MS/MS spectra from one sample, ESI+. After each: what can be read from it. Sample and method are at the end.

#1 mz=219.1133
# above 70% of base peak
175.1236 [C11H15N2+ loss of CO2]
# 30-70%
94.0658 [C6H8N+ loss of C6H7NO2] 158.0969 [C11H12N+ loss of CH3NO2] 219.1135 [precursor]
# 10-30%
90.0557 [C3H8NO2+ loss of C9H7N] 143.0734 [C10H9N+•] 146.0963 [C10H12N+ loss of C2H3NO2] 159.0897 160.0754 160.0997 [C10H12N2+•] 173.1078 [C11H13N2+ loss of CH2O2] 174.0551 [C10H8NO2+ loss of C2H7N] 176.1270 192.0659 201.1037 [C12H13N2O+ loss of H2O] 202.0847 203.1438
# below 10%
124.0762 [C7H10NO+ loss of C5H5NO] 132.0816 [C9H10N+ loss of C3H5NO2] 134.0971 [C9H12N+ loss of C3H3NO2] 174.0905 205.1590
Annotation: The ion is C12H15N2O2+. Estimated probability 0.99. Retention time: 3.9 min.

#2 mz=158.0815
# above 70% of base peak
71.0500 [C4H7O+ loss of C3H5NO2] 112.0763 [C6H10NO+ loss of CH2O2]
# 30-70%
70.0660 [C4H8N+ loss of C3H4O3] 87.0686 98.0971 158.0815 [precursor]
# 10-30%
86.0608 [C4H8NO+ loss of C3H4O2] 88.0765 [C4H10NO+ loss of C3H2O2] 113.0795 140.0710 [C7H10NO2+ loss of H2O] 140.1074
# below 10%
67.0552 [C5H7+ loss of C2H5NO3] 72.0534 72.0816 [C4H10N+ loss of C3H2O3] 73.0656 [C4H9O+ loss of C3H3NO2] 84.0816 [C5H10N+ loss of C2H2O3] 88.0401 [C3H6NO2+ loss of C4H6O] 94.0661 [C6H8N+ loss of CH2O2 + H2O] 96.0814 [C6H10N+ loss of CH2O3] 98.0608 [C5H8NO+ loss of C2H4O2] 99.1004 114.0554 [C5H8NO2+ loss of C2H4O]
Annotation: C7H12NO3+; most likely C7H11NO3 as [M+H]+. No structure assigned. Estimated probability 0.78. Retention time: 4.0 min.

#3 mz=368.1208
# above 70% of base peak
252.0734 [C9H10N5O4+ loss of C5H8O3]
# 10-30%
136.0623 [C5H6N5+] 162.0778 188.0568 192.0520 234.0628 253.0760 368.1222 [precursor]
# below 10%
70.0661 [C4H8N+] 99.0447 [C5H7O2+] 107.0497 [C7H7O+] 116.0712 [C5H10NO2+] 117.0548 [C5H9O3+] 121.0650 [C8H9O+] 206.0669 [C7H12NO6+ loss of C7H6N4O]
Annotation: C14H18N5O7+; most likely C14H17N5O7 as [M+H]+. No structure assigned. Likely class: Purine nucleosides. Estimated probability 0.98. Retention time: 3.9 min.
Ranked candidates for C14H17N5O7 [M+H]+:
  O=C(O)CC(Nc1ncnc2c1ncn2C1CC(O)C(CO)O1)C(=O)O (in silico): 0.21
  none of these: 0.79

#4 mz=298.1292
# above 70% of base peak
130.9389 178.0866 [C10H12NO2+ loss of C4H8O4] 187.0019
# 30-70%
84.0815 [C5H10N+] 87.0447 [C4H7O2+] 121.0652 [C8H9O+ loss of C6H11NO5] 136.0760 [C8H10NO+ loss of C6H10O5] 220.0980 [C12H14NO3+ loss of C2H6O3] 238.1086 [C12H16NO4+ loss of C2H4O2] 262.1082 [C14H16NO4+ loss of 2 H2O] 298.1288 [precursor]
# 10-30%
70.0659 [C4H8N+] 85.0290 [C4H5O2+] 114.0917 [C6H12NO+ loss of C8H8O5] 137.0601 [C8H9O2+ loss of C6H11NO4] 148.0758 [C9H10NO+ loss of C5H10O5] 150.0916 [C9H12NO+ loss of C5H8O5] 192.1026 [C11H14NO2+ loss of C3H6O4] 208.0970 [C11H14NO3+ loss of C3H6O3] 239.1060 243.0640 280.1189 [C14H18NO5+ loss of H2O]
Annotation: The ion is C14H20NO6+. Estimated probability 0.98. Retention time: 4.0 min.
Ranked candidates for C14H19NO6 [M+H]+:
  COc1ccc(C=NC2C(O)OC(CO)C(O)C2O)cc1: 0.12
  none of these: 0.88

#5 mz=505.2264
# above 70% of base peak
157.0612 [C6H9N2O3+] 203.0668 [C7H11N2O5+] 505.2251 [precursor]
# 30-70%
60.0453 [C2H6NO+] 85.0291 [C4H5O2+] 86.0971 [C5H12N+] 115.0507 [C4H7N2O2+] 127.0506 [C5H7N2O2+] 163.0611 [C6H11O5+] 175.0715 [C6H11N2O4+] 374.1312 488.2007 [C19H30N5O10+ loss of NH3]
# 10-30%
70.0294 [C3H4NO+] 87.0559 [C3H7N2O+] 145.0497 [C6H9O4+] 172.0720 [C6H10N3O3+] 183.1129 [C9H15N2O2+] 260.0883 [C9H14N3O6+] 343.1008 [C11H15N6O7+ loss of C8H18O3] 357.1039 375.1186 487.2152
Annotation: C19H33N6O10+; most likely C19H32N6O10 as [M+H]+. No structure assigned. Likely class: Polypeptides. Estimated probability 1.00. Retention time: 3.9 min.

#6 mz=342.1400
# above 70% of base peak
85.0292 [C4H5O2+] 163.0605 [C6H11O5+ loss of C6H13NO5]
# 30-70%
127.0394 [C6H7O3+] 145.0500 [C6H9O4+ loss of C6H15NO6]
# 10-30%
69.0343 [C4H5O+] 70.0659 91.0396 [C3H7O3+] 97.0288 [C5H5O2+] 107.0497 [C7H7O+] 107.0609 109.0291 [C6H5O2+] 253.0503 324.1446 325.1442
# below 10%
84.0811 116.0713 121.0653 [C8H9O+] 131.0494 [C9H7O+] 145.0868 [C7H13O3+ loss of C5H11NO7] 154.0871 [C8H12NO2+ loss of C4H12O8] 162.0551 [C9H8NO2+ loss of C3H16O8] 306.1198 [C12H20NO8+ loss of 2 H2O]
Annotation: The ion is C12H24NO10+. Estimated probability 0.99. Retention time: 4.0 min.

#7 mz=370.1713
# above 70% of base peak
137.0601 [C8H9O2+] 173.0814 [C8H13O4+ loss of C6H15NO6]
# 30-70%
155.0706 [C8H11O3+] 191.0920 [C8H15O5+ loss of C6H13NO5]
# 10-30%
70.0661 81.0707 [C6H9+] 107.0498 [C7H7O+] 109.0654 [C7H9O+] 127.0759 [C7H11O2+]
# below 10%
84.0814 85.0291 [C4H5O2+] 111.0445 [C6H7O2+] 138.0638 174.0848 208.0975 [C11H14NO3+ loss of C3H14O7] 247.0719 353.1122
Annotation: C14H28NO10+; most likely C14H24O10 as [M+NH4]+. No structure assigned. Estimated probability 0.99. Retention time: 4.0 min.

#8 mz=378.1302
# above 70% of base peak
110.0719 [C5H8N3+]
# 30-70%
378.1304 [precursor]
# 10-30%
107.0498 [C7H7O+] 111.0559 [C5H7N2O+] 156.0772 [C6H10N3O2+]
# below 10%
83.0611 [C4H7N2+] 84.0816 [C5H10N+] 95.0611 [C5H7N2+] 111.0753 296.1035 332.1252 [C16H18N3O5+ loss of CH2O2] 360.1195
Annotation: C17H20N3O7+; most likely C17H19N3O7 as [M+H]+. No structure assigned. Likely class: Carboxylic acids and derivatives. Estimated probability 1.00. Retention time: 4.0 min.
Ranked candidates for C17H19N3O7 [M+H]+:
  O=C(CC(O)(Cc1ccc(O)cc1)C(=O)O)NC(Cc1cnc[nH]1)C(=O)O (in silico): 0.06
  O=C(O)CC(O)(Cc1ccc(O)cc1)C(=O)NC(Cc1cnc[nH]1)C(=O)O (in silico): 0.04
  none of these: 0.90

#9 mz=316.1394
# above 70% of base peak
316.1421 [precursor]
# 30-70%
70.0660 [C4H8N+] 119.0532 137.0605 [C8H9O2+ loss of C6H13NO5] 154.0866 [C8H12NO2+ loss of C6H10O5] 257.0935
# 10-30%
84.0816 [C5H10N+] 85.0291 [C4H5O2+] 86.0970 [C5H12N+] 107.0498 [C7H7O+] 116.0711 [C5H10NO2+] 126.0922 [C7H12NO+ loss of C7H10O6] 166.0867 [C9H12NO2+ loss of C5H10O5] 167.0715 [C9H11O3+ loss of C5H11NO4] 178.0869 [C10H12NO2+ loss of C4H10O5] 184.0979 [C9H14NO3+ loss of C5H8O4] 192.0780 203.1035 208.0979 [C11H14NO3+ loss of C3H8O4]
# below 10%
81.0345 [C5H5O+] 84.0451 [C4H6NO+] 298.1308 [C14H20NO6+ loss of H2O]
Annotation: Ion formula probably C14H22NO7+. Estimated probability 0.54. Retention time: 3.9 min.

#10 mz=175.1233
# above 70% of base peak
175.1235 [precursor]
# 30-70%
148.1125 [C10H14N+ loss of HCN]
# 10-30%
94.0658 [C6H8N+ loss of C5H7N] 158.0968 [C11H12N+ loss of NH3]
# below 10%
80.0503 [C5H6N+ loss of C6H9N] 81.0343 120.0812 [C8H10N+ loss of C3H5N] 130.0657 [C9H8N+ loss of C2H7N] 132.0811 [C9H10N+ loss of C2H5N] 134.0969 [C9H12N+ loss of C2H3N] 143.0734 148.0764 149.1161 159.1006 160.0999
Annotation: The ion is C11H15N2+. May be an in-source fragment. Estimated probability 0.97. Retention time: 3.9 min.

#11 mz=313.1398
# above 70% of base peak
121.0653 [C8H9O+ loss of C6H12N2O5]
# 30-70%
72.0815 [C4H10N+] 107.0498 [C7H7O+] 134.0970 [C9H12N+ loss of C5H9NO6] 137.0602 [C8H9O2+ loss of C6H12N2O4] 151.0397 [C8H7O3+ loss of C6H14N2O3] 152.0704 [C8H10NO2+ loss of C6H11NO4] 313.1399 [precursor]
# 10-30%
70.0659 [C4H8N+] 81.0340 [C5H5O+] 84.0814 [C5H10N+] 87.0448 [C4H7O2+] 101.0603 [C5H9O2+] 104.0534 109.0286 [C6H5O2+] 124.0760 [C7H10NO+ loss of C7H11NO5] 169.0318 178.0863 [C10H12NO2+ loss of C4H9NO4] 207.0798 208.0979 [C11H14NO3+ loss of C3H7NO3] 278.1025 295.1655
Annotation: The ion is C14H21N2O6+. This ion alone may not settle the call. Estimated probability 0.94. Retention time: 4.0 min.

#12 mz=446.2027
# above 70% of base peak
105.0705 [C8H9+] 266.1394 [C14H20NO4+ loss of C6H12O6]
# 30-70%
85.0292 [C4H5O2+] 134.0969 [C9H12N+] 428.1931 [C20H30NO9+ loss of H2O] 446.2043 [precursor]
# 10-30%
69.0344 [C4H5O+] 86.0973 [C5H12N+] 127.0394 [C6H7O3+] 248.1288 [C14H18NO3+ loss of C6H14O7] 267.1425 429.1959
# below 10%
70.0658 [C4H8N+] 72.0814 [C4H10N+] 81.0341 [C5H5O+] 84.0814 [C5H10N+] 97.0289 [C5H5O2+] 106.0738 116.0711 [C5H10NO2+] 129.1024 145.0501 [C6H9O4+]
Annotation: The ion is C20H32NO10+. Likely class: Organooxygen compounds. Estimated probability 0.99. Retention time: 3.9 min.

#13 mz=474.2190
# above 70% of base peak
85.0291 [C4H5O2+] 109.0291 [C6H5O2+] 205.0713 [C8H13O6+]
# 30-70%
69.0344 [C4H5O+] 97.0292 [C5H5O2+] 127.0394 [C6H7O3+] 145.0499 [C6H9O4+] 187.0605 [C8H11O5+] 331.1033
# 10-30%
70.0658 72.0814 81.0343 [C5H5O+] 84.0815 86.0970 99.0447 [C5H7O2+] 110.0718 137.0241 [C7H5O3+] 159.0766 173.0448 [C7H9O5+] 295.0937 349.1147 367.1249
Annotation: The ion is C18H36NO13+. Likely class: Organooxygen compounds. Estimated probability 0.97. Retention time: 4.0 min.

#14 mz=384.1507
# above 70% of base peak
187.0609 [C8H11O5+ loss of C6H15NO6]
# 30-70%
85.0292 [C4H5O2+] 107.0498 [C7H7O+] 109.0290 [C6H5O2+] 120.0814 127.0393 [C6H7O3+] 166.0532 205.0713 [C8H13O6+ loss of C6H13NO5] 279.1382 301.1201
# 10-30%
69.0343 [C4H5O+] 81.0342 [C5H5O+] 84.0814 86.0971 97.0290 [C5H5O2+] 99.0446 [C5H7O2+] 110.0719 145.0502 [C6H9O4+] 198.0922 [C13H12NO+ loss of CH14O10] 349.1395 [C14H23NO9+•] 367.1508
# below 10%
70.0659
Annotation: The ion is C14H26NO11+. Estimated probability 0.97. Retention time: 4.0 min.

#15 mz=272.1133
# above 70% of base peak
254.1031 [C12H16NO5+ loss of H2O] 272.1135 [precursor]
# 30-70%
70.0658 [C4H8N+] 81.0341 [C5H5O+ loss of C7H13NO5] 84.0814 [C5H10N+ loss of C7H8O6] 86.0609 [C4H8NO+ loss of C8H10O5] 87.0447 [C4H7O2+ loss of C8H11NO4] 98.0607 [C5H8NO+ loss of C7H10O5] 111.0445 [C6H7O2+ loss of C6H11NO4] 112.0761 [C6H10NO+ loss of C6H8O5] 122.0604 [C7H8NO+ loss of C5H10O5] 128.0714 [C6H10NO2+ loss of C6H8O4] 130.0866 [C6H12NO2+ loss of C6H6O4] 194.0823 [C10H12NO3+ loss of C2H6O3]
# 10-30%
69.0343 [C4H5O+] 85.0292 [C4H5O2+ loss of C8H13NO4] 97.0294 [C5H5O2+ loss of C7H13NO4] 107.0498 [C7H7O+ loss of C5H11NO5] 110.0604 [C6H8NO+ loss of C6H10O5] 116.0712 [C5H10NO2+ loss of C7H8O4] 226.1071 236.0918
Annotation: The ion is C12H18NO6+. May be an in-source fragment. Estimated probability 0.98. Retention time: 4.0 min.

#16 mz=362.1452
# above 70% of base peak
85.0292 [C4H5O2+]
# 30-70%
91.0549 [C7H7+] 107.0497 [C7H7O+] 137.0602 [C8H9O2+] 145.0502 [C6H9O4+] 165.0551 [C9H9O3+ loss of C6H15NO6]
# 10-30%
69.0343 [C4H5O+] 81.0343 [C5H5O+] 97.0291 [C5H5O2+] 119.0497 [C8H7O+] 127.0394 [C6H7O3+] 148.1125 183.0660 [C9H11O4+ loss of C6H13NO5] 249.0761 [C13H13O5+ loss of C2H11NO4]
# below 10%
61.0292 [C2H5O2+] 70.0658 123.0445 [C7H7O2+] 138.0635 256.0940 291.0867 315.1350 345.1471
Annotation: The ion is C15H24NO9+. Estimated probability 1.00. Retention time: 4.0 min.

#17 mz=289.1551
# above 70% of base peak
105.0705 [C8H9+ loss of C8H12N2O3]
# 30-70%
289.1554 [precursor]
# 10-30%
106.0738
# below 10%
86.0608 [C4H8NO+] 169.0504 197.0817
Annotation: The ion is C16H21N2O3+. Estimated probability 0.99. Retention time: 3.9 min.

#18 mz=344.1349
# above 70% of base peak
164.0711 [C9H10NO2+ loss of C6H12O6]
# 10-30%
72.0816 [C4H10N+] 165.0752 326.1240 344.1339 [precursor]
# below 10%
70.0660 [C4H8N+] 85.0289 [C4H5O2+] 107.0497 [C7H7O+] 122.0609 [C7H8NO+] 146.0604 [C9H8NO+ loss of C6H14O7] 154.0866 [C8H12NO2+ loss of C7H10O6] 182.0826 [C9H12NO3+ loss of C6H10O5] 327.1248
Annotation: C15H22NO8+; most likely C15H21NO8 as [M+H]+. No structure assigned. Estimated probability 0.94. Retention time: 3.9 min.

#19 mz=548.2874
# above 70% of base peak
548.2886 [precursor]
# 10-30%
70.0660 [C4H8N+] 86.0971 [C5H12N+] 104.0535 [C4H10NS+] 116.0710 [C5H10NO2+] 172.1159 [C9H18NS+] 175.1194 [C6H15N4O2+] 217.1373 [C10H21N2OS+]
# below 10%
56.0503 [C3H6N+] 60.0565 61.0115 [C2H5S+] 84.0451 [C4H6NO+] 85.0293 [C4H5O2+] 102.0556 [C4H8NO2+] 112.0874 [C5H10N3+] 115.0874 [C5H11N2O+] 130.0979 [C5H12N3O+] 154.0617 [C6H8N3O2+] 158.0930 [C6H12N3O2+] 243.1362 245.1337 269.1263 [C11H17N4O4+]
Annotation: C22H42N7O7S+; most likely C22H41N7O7S as [M+H]+. No structure assigned. Likely class: Polypeptides. Estimated probability 0.99. Retention time: 3.9 min.

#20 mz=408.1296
# above 70% of base peak
160.0762 [C10H10NO+] 408.1299 [precursor]
# 30-70%
142.0656 [C10H8N+]
# 10-30%
69.0343 [C4H5O+] 85.0293 [C4H5O2+] 97.0291 [C5H5O2+] 144.0814 [C10H10N+] 159.0684 [C10H9NO+•]
# below 10%
70.0661 [C4H8N+] 81.0343 [C5H5O+] 99.0447 [C5H7O2+] 109.0290 [C6H5O2+] 120.0811 [C8H10N+] 127.0395 [C6H7O3+] 143.0722 154.0864 [C8H12NO2+] 158.0609 [C10H8NO+] 161.0790 188.0712 [C11H10NO2+] 325.1411 364.1401 [C18H22NO7+ loss of CO2] 373.1609
Annotation: The ion is C19H22NO9+. Estimated probability 0.91. Retention time: 4.0 min.

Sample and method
Sample origin: Cyrtopodium glutiniferum
Instrument: Q Exactive Plus
Preparation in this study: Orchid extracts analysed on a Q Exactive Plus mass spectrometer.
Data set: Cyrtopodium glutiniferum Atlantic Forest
